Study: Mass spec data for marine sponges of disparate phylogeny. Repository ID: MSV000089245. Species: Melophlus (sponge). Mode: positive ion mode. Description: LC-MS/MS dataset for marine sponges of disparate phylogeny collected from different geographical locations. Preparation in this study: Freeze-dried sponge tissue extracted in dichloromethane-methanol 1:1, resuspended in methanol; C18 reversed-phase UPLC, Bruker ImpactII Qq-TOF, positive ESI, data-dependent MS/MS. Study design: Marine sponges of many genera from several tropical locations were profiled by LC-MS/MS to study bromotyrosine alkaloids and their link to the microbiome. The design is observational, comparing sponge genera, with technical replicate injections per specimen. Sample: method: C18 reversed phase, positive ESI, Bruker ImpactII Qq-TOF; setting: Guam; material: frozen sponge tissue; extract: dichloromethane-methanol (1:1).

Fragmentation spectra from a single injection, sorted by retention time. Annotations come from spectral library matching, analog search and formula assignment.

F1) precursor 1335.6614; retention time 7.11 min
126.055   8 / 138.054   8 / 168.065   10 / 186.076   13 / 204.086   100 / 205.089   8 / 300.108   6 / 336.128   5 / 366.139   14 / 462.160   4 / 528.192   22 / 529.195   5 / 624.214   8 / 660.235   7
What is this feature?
Putatively Sarasinoside H2/I2 (C63H102N2O28, [M+H]+): COC1CC(C(C)CC(=O)C=C(C)C)C2(C)CCC3(O)C(=C12)CCC1C(C)(C)C(OC2OCC(OC4OC(CO)C(O)C(O)C4NC(C)=O)C(O)C2OC2OC(COC4OC(CO)C(O)C(O)C4OC4OC(CO)C(O)C(O)C4O)C(O)C(O)C2NC(C)=O)CCC13C Stereochemistry is not determined. Belongs to Lipids and lipid-like molecules / Steroids and steroid derivatives.
Peaks:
462.160 C19H28NO12+
366.139 C14H24NO10+
336.128 C13H22NO9+
300.108 C13H18NO7+
204.086 C8H14NO5+
186.076 C8H12NO4+
168.065 C8H10NO3+
138.054 C7H8NO2+
126.055 C6H8NO2+

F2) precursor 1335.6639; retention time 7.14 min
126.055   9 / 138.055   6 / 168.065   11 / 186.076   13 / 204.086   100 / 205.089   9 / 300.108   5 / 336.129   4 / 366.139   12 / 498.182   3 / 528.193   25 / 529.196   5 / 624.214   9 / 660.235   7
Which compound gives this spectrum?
Putatively Sarasinoside H2/I2 (C63H102N2O28, [M+H]+): COC1CC(C(C)CC(=O)C=C(C)C)C2(C)CCC3(O)C(=C12)CCC1C(C)(C)C(OC2OCC(OC4OC(CO)C(O)C(O)C4NC(C)=O)C(O)C2OC2OC(COC4OC(CO)C(O)C(O)C4OC4OC(CO)C(O)C(O)C4O)C(O)C(O)C2NC(C)=O)CCC13C Stereochemistry is not determined. Compound class: Lipids and lipid-like molecules > Steroids and steroid derivatives.
Peaks:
366.139 C14H24NO10+
336.129 C13H22NO9+
300.108 C13H18NO7+
204.086 C8H14NO5+
186.076 C8H12NO4+
168.065 C8H10NO3+
138.055 C7H8NO2+
126.055 C6H8NO2+

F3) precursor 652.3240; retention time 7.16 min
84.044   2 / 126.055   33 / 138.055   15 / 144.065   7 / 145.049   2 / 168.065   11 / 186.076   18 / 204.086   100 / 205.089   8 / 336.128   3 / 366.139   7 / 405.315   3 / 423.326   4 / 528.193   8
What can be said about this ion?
No annotation.

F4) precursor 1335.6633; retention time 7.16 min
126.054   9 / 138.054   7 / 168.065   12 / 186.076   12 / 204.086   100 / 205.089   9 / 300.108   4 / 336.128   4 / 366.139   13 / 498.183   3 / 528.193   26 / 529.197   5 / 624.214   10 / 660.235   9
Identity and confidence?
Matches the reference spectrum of Sarasinoside H2/I2. Formula C63H102N2O28, ion [M+H]+, structure COC1CC(C(C)CC(=O)C=C(C)C)C2(C)CCC3(O)C(=C12)CCC1C(C)(C)C(OC2OCC(OC4OC(CO)C(O)C(O)C4NC(C)=O)C(O)C2OC2OC(COC4OC(CO)C(O)C(O)C4OC4OC(CO)C(O)C(O)C4O)C(O)C(O)C2NC(C)=O)CCC13C. A positional isomer or stereoisomer could give the same spectrum. (Steroids and steroid derivatives).
Peaks:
366.139 C14H24NO10+
336.128 C13H22NO9+
300.108 C13H18NO7+
204.086 C8H14NO5+
186.076 C8H12NO4+
168.065 C8H10NO3+
138.054 C7H8NO2+
126.054 C6H8NO2+

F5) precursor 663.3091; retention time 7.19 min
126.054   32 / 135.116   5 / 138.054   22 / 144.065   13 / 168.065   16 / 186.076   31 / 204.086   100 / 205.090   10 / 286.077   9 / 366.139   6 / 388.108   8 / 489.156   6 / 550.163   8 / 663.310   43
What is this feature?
No confident match or formula.

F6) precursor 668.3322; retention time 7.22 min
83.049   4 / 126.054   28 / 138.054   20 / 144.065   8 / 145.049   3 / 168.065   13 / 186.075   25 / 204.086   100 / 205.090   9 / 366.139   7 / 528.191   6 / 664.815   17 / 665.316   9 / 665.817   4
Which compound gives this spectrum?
No annotation.

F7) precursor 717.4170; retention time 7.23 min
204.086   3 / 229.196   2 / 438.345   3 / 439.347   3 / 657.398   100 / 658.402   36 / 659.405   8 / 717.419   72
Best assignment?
C38H62NaO11+; most likely C38H62O11 as [M+Na]+. No structure assigned.
Candidates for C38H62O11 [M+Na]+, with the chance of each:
CC(=O)OC(C)(C)CCC(=O)C(C)C1C(O)CC2(C)C3CC=C4C(CC(OC5OC(CO)C(O)C(O)C5O)C(O)C4(C)C)C3(C)CCC12C: 6%
Pouoside F, CC(=O)OC1(C)CCC(OC2OC(CO)C(O)C(O)C2O)C(C)(C)C1CCC(C)=CCC(O)C=C(C)C(O)CC1C(C)=CCC(=O)C1(C)C: 5%
CC(=O)OC(C)(C)CCC(=O)C(C)(O)C1C(O)CC2(C)C3CC=C4C(CC(C5OC(CO)C(O)C(O)C5O)C(O)C4(C)C)C3(C)CCC12C: 3%
not listed: 86%

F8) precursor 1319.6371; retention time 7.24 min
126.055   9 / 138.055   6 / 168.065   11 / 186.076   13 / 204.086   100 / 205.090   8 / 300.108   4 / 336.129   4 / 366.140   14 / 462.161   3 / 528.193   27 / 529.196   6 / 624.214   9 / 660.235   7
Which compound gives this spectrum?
Composition C62H99N2O28+; not identified further. Class: Steroids and steroid derivatives.
Peaks:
366.140 C14H24NO10+
204.086 C8H14NO5+
186.076 C8H12NO4+
168.065 C8H10NO3+
138.055 C7H8NO2+
126.055 C6H8NO2+

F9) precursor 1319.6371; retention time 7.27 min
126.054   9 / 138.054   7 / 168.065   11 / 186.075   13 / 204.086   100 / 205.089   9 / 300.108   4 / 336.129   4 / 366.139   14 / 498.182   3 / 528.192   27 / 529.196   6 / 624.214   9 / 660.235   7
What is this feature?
Composition C62H99N2O28+; not identified further. Class: Steroids and steroid derivatives.
Peaks:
366.139 C14H24NO10+
204.086 C8H14NO5+
186.075 C8H12NO4+
168.065 C8H10NO3+
138.054 C7H8NO2+
126.054 C6H8NO2+

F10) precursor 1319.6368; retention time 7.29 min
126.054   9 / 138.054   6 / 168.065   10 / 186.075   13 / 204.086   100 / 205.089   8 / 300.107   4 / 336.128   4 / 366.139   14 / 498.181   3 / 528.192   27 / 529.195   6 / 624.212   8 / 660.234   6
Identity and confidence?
Composition C62H99N2O28+; not identified further. Class: Steroids and steroid derivatives.
Peaks:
366.139 C14H24NO10+
300.107 C13H18NO7+
204.086 C8H14NO5+
186.075 C8H12NO4+
168.065 C8H10NO3+
138.054 C7H8NO2+
126.054 C6H8NO2+

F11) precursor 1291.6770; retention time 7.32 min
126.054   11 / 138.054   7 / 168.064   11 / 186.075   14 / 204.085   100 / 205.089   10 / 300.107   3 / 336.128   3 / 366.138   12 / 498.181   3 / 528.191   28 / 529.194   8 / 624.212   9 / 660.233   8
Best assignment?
Composition C62H103N2O26+; not identified further.
Peaks:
366.138 C14H24NO10+
204.085 C8H14NO5+
186.075 C8H12NO4+
168.064 C8H10NO3+
138.054 C7H8NO2+
126.054 C6H8NO2+

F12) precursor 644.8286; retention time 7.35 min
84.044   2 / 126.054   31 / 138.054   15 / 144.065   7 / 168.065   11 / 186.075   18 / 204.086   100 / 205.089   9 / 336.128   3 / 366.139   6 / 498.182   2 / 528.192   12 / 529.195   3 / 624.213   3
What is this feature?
Not annotated.

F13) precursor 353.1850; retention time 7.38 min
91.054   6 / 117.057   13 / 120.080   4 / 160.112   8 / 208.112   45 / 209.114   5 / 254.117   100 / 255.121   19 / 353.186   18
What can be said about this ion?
C21H25N2O3+; most likely C21H24N2O3 as [M+H]+. No structure assigned. Class: Carboxylic acids and derivatives.
Candidates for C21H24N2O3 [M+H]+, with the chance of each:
O=C(O)C(Cc1ccccc1)NC(C(=O)N1CCCC1)c1ccccc1 (in silico): 10%
not listed: 90%
Peaks:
353.186 C21H25N2O3+ precursor
254.117 C16H16NO2+ (loss of C5H9NO)
208.112 C15H14N+
160.112 C11H14N+
120.080 C8H10N+
117.057 C8H7N+•
91.054 C7H7+

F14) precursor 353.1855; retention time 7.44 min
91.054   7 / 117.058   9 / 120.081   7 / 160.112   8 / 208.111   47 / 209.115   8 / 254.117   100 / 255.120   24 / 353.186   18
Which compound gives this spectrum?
C21H25N2O3+; most likely C21H24N2O3 as [M+H]+. No structure assigned. Class: Carboxylic acids and derivatives.
Candidates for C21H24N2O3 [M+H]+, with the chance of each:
O=C(O)C(Cc1ccccc1)NC(C(=O)N1CCCC1)c1ccccc1 (in silico): 10%
not listed: 90%
Peaks:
353.186 C21H25N2O3+ precursor
254.117 C16H16NO2+ (loss of C5H9NO)
208.111 C15H14N+
160.112 C11H14N+
120.081 C8H10N+
91.054 C7H7+

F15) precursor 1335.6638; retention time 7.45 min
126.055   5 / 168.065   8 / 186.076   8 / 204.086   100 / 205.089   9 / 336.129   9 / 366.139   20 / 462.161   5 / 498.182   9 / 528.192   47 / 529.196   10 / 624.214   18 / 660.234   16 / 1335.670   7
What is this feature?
C63H102N2O28, seen as [M+H]+. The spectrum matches Sarasinoside H2/I2, COC1CC(C(C)CC(=O)C=C(C)C)C2(C)CCC3(O)C(=C12)CCC1C(C)(C)C(OC2OCC(OC4OC(CO)C(O)C(O)C4NC(C)=O)C(O)C2OC2OC(COC4OC(CO)C(O)C(O)C4OC4OC(CO)C(O)C(O)C4O)C(O)C(O)C2NC(C)=O)CCC13C (MSI level 2). Isomers are not excluded. Belongs to Lipids and lipid-like molecules / Steroids and steroid derivatives.
Peaks:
1335.670 C63H103N2O28+ precursor
462.161 C19H28NO12+
366.139 C14H24NO10+
336.129 C13H22NO9+
204.086 C8H14NO5+
186.076 C8H12NO4+
168.065 C8H10NO3+
126.055 C6H8NO2+

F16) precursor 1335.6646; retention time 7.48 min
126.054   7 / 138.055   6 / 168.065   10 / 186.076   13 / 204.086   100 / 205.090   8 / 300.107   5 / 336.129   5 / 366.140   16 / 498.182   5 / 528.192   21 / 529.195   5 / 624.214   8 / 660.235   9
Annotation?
[M+H]+ of Sarasinoside H2/I2 (C63H102N2O28); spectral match. COC1CC(C(C)CC(=O)C=C(C)C)C2(C)CCC3(O)C(=C12)CCC1C(C)(C)C(OC2OCC(OC4OC(CO)C(O)C(O)C4NC(C)=O)C(O)C2OC2OC(COC4OC(CO)C(O)C(O)C4OC4OC(CO)C(O)C(O)C4O)C(O)C(O)C2NC(C)=O)CCC13C Stereochemistry is not determined. Class: Steroids and steroid derivatives.
Peaks:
366.140 C14H24NO10+
336.129 C13H22NO9+
300.107 C13H18NO7+
204.086 C8H14NO5+
186.076 C8H12NO4+
168.065 C8H10NO3+
138.055 C7H8NO2+
126.054 C6H8NO2+

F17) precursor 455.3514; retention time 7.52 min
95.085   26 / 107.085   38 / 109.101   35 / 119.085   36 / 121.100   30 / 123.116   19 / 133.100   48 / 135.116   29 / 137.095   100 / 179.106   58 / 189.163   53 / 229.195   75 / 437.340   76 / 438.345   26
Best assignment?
Composition C30H47O3+; not identified further. Class: Prenol lipids.
Peaks:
437.340 C30H45O2+ (loss of H2O)
229.195 C17H25+
189.163 C14H21+
179.106 C11H15O2+
137.095 C9H13O+
135.116 C10H15+
133.100 C10H13+
123.116 C9H15+
121.100 C9H13+
119.085 C9H11+
109.101 C8H13+
107.085 C8H11+
95.085 C7H11+

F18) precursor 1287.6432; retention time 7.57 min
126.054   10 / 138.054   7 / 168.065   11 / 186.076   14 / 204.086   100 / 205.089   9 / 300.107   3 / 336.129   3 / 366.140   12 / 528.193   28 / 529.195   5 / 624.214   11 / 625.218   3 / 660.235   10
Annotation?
Composition C62H99N2O26+; not identified further. Class: Steroids and steroid derivatives.
Peaks:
366.140 C14H24NO10+
204.086 C8H14NO5+
186.076 C8H12NO4+
168.065 C8H10NO3+
138.054 C7H8NO2+
126.054 C6H8NO2+

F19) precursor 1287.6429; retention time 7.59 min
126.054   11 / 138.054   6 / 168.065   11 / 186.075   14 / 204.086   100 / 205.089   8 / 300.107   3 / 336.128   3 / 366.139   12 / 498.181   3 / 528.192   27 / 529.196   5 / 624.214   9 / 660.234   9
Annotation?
Composition C62H99N2O26+; not identified further. Class: Steroids and steroid derivatives.
Peaks:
366.139 C14H24NO10+
204.086 C8H14NO5+
186.075 C8H12NO4+
168.065 C8H10NO3+
138.054 C7H8NO2+
126.054 C6H8NO2+

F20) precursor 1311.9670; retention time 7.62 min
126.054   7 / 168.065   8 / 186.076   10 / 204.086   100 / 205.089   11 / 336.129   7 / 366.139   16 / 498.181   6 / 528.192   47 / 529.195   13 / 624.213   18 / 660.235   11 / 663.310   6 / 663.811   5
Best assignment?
Unknown.

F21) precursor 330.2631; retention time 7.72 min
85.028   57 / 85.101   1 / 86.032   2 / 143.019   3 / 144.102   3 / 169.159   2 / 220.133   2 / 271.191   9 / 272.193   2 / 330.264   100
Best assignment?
Lipid: CAR 11:0 (C18H35NO4, [M+H]+).
Peaks:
330.264 C18H36NO4+ precursor
271.191 C15H27O4+ (loss of C3H9N)
144.102 C7H14NO2+
85.028 C4H5O2+

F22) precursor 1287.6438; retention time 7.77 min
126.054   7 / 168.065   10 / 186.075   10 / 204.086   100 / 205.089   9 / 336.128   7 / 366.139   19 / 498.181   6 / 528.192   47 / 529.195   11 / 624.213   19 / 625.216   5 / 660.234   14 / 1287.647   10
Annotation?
C62H99N2O26+; most likely C62H98N2O26 as [M+H]+. No structure assigned. Class: Steroids and steroid derivatives.
Peaks:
1287.647 C62H99N2O26+ precursor
366.139 C14H24NO10+
336.128 C13H22NO9+
204.086 C8H14NO5+
186.075 C8H12NO4+
168.065 C8H10NO3+
126.054 C6H8NO2+

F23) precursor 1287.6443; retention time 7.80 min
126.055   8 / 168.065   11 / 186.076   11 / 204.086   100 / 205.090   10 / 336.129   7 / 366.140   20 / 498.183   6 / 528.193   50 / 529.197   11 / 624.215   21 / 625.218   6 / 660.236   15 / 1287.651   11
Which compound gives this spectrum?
C62H99N2O26+; most likely C62H98N2O26 as [M+H]+. No structure assigned. Class: Steroids and steroid derivatives.
Peaks:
1287.651 C62H99N2O26+ precursor
366.140 C14H24NO10+
336.129 C13H22NO9+
204.086 C8H14NO5+
186.076 C8H12NO4+
168.065 C8H10NO3+
126.055 C6H8NO2+

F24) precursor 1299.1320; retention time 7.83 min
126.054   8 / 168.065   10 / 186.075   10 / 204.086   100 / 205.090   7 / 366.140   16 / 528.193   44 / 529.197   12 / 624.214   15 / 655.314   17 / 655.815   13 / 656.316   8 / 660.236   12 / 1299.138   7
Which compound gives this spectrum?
Unknown.

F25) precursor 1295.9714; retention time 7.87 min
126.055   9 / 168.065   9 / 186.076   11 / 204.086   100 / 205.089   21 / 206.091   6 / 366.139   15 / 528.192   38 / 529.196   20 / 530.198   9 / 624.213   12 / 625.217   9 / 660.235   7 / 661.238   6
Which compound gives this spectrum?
Not annotated.

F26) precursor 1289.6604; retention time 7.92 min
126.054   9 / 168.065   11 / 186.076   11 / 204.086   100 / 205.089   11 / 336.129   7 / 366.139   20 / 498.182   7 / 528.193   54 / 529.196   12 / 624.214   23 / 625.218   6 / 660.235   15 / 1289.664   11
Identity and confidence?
[M+H]+, C62H100N2O26, CC(=O)NC1C(OC2COC(OC3CCC4(C)C5=C(CCC4C3(C)C)C3CCC(C(C)CC(=O)C=C(C)C)C3(C)CC5)C(OC3OC(COC4OC(CO)C(O)C(O)C4OC4OC(CO)C(O)C(O)C4O)C(O)C(O)C3NC(C)=O)C2O)OC(CO)C(O)C1O, Sarasinoside A1 [level 2] A positional isomer or stereoisomer could give the same spectrum. Compound class: Prenol lipids.
Peaks:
1289.664 C62H101N2O26+ precursor
366.139 C14H24NO10+
336.129 C13H22NO9+
204.086 C8H14NO5+
186.076 C8H12NO4+
168.065 C8H10NO3+
126.054 C6H8NO2+

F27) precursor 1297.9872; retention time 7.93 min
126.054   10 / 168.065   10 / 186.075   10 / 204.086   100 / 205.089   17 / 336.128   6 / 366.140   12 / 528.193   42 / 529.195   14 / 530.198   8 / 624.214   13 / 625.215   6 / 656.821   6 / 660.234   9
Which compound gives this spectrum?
No confident match or formula.

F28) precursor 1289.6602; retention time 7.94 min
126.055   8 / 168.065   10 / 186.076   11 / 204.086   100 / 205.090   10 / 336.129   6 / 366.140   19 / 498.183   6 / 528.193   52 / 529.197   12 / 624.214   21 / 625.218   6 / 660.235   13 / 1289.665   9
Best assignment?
[M+H]+, C62H100N2O26, C1CC2C(C)(CCC(OC3OCC(OC4OC(CO)C(O)C(O)C4NC(C)=O)C(O)C3OC3OC(COC4OC(CO)C(O)C(O)C4OC4OC(CO)C(O)C(O)C4O)C(O)C(O)C3NC(C)=O)C2(C)C)C2=C1C1CCC(C(C)CC(=O)C=C(C)C)C1(C)CC2, Sarasinoside A1 [level 2] No standard was run, so an isomer is possible. (Lipids and lipid-like molecules / Prenol lipids).
Peaks:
1289.665 C62H101N2O26+ precursor
366.140 C14H24NO10+
336.129 C13H22NO9+
204.086 C8H14NO5+
186.076 C8H12NO4+
168.065 C8H10NO3+
126.055 C6H8NO2+

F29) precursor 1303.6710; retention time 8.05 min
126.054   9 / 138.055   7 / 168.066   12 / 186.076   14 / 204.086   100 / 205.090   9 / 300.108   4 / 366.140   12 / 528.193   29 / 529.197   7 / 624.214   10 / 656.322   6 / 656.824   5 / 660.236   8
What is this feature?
Composition C63H103N2O26+; not identified further.
Peaks:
366.140 C14H24NO10+
204.086 C8H14NO5+
186.076 C8H12NO4+
168.066 C8H10NO3+
138.055 C7H8NO2+
126.054 C6H8NO2+

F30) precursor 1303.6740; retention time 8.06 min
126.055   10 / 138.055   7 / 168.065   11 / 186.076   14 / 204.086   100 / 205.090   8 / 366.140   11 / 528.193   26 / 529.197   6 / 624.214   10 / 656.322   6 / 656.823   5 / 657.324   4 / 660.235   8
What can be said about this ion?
Composition C63H103N2O26+; not identified further.
Peaks:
366.140 C14H24NO10+
204.086 C8H14NO5+
186.076 C8H12NO4+
168.065 C8H10NO3+
138.055 C7H8NO2+
126.055 C6H8NO2+

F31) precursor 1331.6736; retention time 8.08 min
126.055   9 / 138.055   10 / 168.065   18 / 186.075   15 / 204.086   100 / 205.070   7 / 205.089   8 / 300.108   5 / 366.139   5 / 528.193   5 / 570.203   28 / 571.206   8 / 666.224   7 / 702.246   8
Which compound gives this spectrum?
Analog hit: Sarasinoside A1 | CC(=O)NC1C(OC2COC(OC3CCC4(C)C5=C(CCC4C3(C)C)C3CCC(C(C)CC(=O)C=C(C)C)C3(C)CC5)C(OC3OC(COC4OC(CO)C(O)C(O)C4OC4OC(CO)C(O)C(O)C4O)C(O)C(O)C3NC(C)=O)C2O)OC(CO)C(O)C1O | [M+H]+ | delta +42.0106 | +C2H2O. Formula C64H102N2O27, [M+H]+. The scaffold is a hypothesis.
Peaks:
366.139 C14H24NO10+
300.108 C13H18NO7+
205.070 C8H13O6+
204.086 C8H14NO5+
186.075 C8H12NO4+
168.065 C8H10NO3+
138.055 C7H8NO2+
126.055 C6H8NO2+

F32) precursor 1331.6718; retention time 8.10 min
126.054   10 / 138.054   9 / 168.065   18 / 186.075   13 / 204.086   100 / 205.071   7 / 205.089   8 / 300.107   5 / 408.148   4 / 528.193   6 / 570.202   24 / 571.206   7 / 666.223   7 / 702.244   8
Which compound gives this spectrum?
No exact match. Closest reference: Sarasinoside A1, CC(=O)NC1C(OC2COC(OC3CCC4(C)C5=C(CCC4C3(C)C)C3CCC(C(C)CC(=O)C=C(C)C)C3(C)CC5)C(OC3OC(COC4OC(CO)C(O)C(O)C4OC4OC(CO)C(O)C(O)C4O)C(O)C(O)C3NC(C)=O)C2O)OC(CO)C(O)C1O ([M+H]+ 1289.6637), shifted by +42.0106 (+C2H2O). So [M+H]+ of C64H102N2O27. Treat the relationship as a lead only.
Peaks:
408.148 C16H26NO11+
300.107 C13H18NO7+
205.071 C8H13O6+
204.086 C8H14NO5+
186.075 C8H12NO4+
168.065 C8H10NO3+
138.054 C7H8NO2+
126.054 C6H8NO2+

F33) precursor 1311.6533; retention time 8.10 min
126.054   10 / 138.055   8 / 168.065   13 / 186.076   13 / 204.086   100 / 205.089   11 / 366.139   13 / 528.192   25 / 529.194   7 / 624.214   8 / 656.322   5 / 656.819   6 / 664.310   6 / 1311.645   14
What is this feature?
No confident match or formula.
